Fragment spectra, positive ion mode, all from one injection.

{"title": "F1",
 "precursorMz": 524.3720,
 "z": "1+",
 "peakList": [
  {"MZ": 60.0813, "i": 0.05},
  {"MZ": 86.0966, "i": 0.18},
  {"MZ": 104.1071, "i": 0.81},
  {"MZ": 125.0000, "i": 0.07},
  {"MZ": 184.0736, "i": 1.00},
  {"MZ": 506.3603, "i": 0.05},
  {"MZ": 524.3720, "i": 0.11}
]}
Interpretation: Lipid: LPC 18:0 (C26H54NO7P, [M+H]+). Branching and the place of the chain on the backbone are not determined. Retention 7.2 min.
Assigned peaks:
524.3720 precursor
506.3603 C26H53NO6P+ (loss of H2O)
184.0736 C5H15NO4P+
125.0000 C2H6O4P+
104.1071 C5H14NO+
86.0966 C5H12N+
60.0813 C3H10N+

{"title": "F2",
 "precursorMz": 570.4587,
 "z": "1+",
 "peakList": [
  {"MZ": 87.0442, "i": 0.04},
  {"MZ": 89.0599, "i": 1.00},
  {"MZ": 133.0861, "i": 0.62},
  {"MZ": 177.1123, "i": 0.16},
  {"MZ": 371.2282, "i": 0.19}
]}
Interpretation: C29H64NO9+; most likely C29H60O9 as [M+NH4]+. No structure assigned. Likely class: Organooxygen compounds. Retention 7.2 min.
Chance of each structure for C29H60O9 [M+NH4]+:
26% CCCCCCCCCCCC(C)OCCOCCOCCOCCOCCOCCOCCOCCO
14% CCCCCCCCCCCCCOCCOCCOCCOCCOCCOCCOCCOCCO
4% CCCCCCCCCCC(CC)OCCOCCOCCOCCOCCOCCOCCOCCO (in silico)
3% CCCCCCC(CCCCCC)OCCOCCOCCOCCOCCOCCOCCOCCO (in silico)
53% none of these
Assigned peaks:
371.2282 C16H35O9+
177.1123 C8H17O4+
133.0861 C6H13O3+
89.0599 C4H9O2+
87.0442 C4H7O2+

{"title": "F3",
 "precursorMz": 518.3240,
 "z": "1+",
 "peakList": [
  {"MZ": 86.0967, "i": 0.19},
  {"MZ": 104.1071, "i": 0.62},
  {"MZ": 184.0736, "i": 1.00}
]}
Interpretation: lysophosphatidylcholine; LPC 18:3; C26H48NO7P; [M+H]+. Retention 7.3 min.
Assigned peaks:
184.0736 C5H15NO4P+
104.1071 C5H14NO+
86.0967 C5H12N+

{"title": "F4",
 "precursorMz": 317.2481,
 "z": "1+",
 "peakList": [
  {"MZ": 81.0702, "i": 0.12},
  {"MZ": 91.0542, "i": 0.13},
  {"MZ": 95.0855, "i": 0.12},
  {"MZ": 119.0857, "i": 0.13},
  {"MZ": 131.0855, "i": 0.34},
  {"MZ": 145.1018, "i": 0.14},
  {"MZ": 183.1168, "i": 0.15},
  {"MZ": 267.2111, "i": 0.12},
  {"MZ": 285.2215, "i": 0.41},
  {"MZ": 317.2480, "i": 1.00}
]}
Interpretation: Composition C21H33O2+; not identified further. Retention 7.3 min.
Assigned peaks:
317.2480 precursor
285.2215 C20H29O+ (loss of CH4O)
267.2111 C20H27+ (loss of CH6O2)
145.1018 C11H13+
131.0855 C10H11+
119.0857 C9H11+
95.0855 C7H11+
91.0542 C7H7+
81.0702 C6H9+

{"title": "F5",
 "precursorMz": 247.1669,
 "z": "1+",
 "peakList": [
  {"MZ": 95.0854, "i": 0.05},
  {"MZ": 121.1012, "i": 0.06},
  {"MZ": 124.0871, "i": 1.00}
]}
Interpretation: Composition C12H19N6+; not identified further. Retention 7.4 min.
Assigned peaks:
124.0871 C6H10N3+
95.0854 C7H11+

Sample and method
Sample origin: Mus musculus
Mass spectrometer: Q Exactive
Study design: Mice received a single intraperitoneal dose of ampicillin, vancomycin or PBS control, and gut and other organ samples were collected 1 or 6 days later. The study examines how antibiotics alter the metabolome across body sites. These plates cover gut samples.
Run details: material: stomach; extract: methanol-water (1:1); method: reverse phase C18, positive ESI, Q Exactive
Data set: ABX 3D Mouse Plates 1-16
Repository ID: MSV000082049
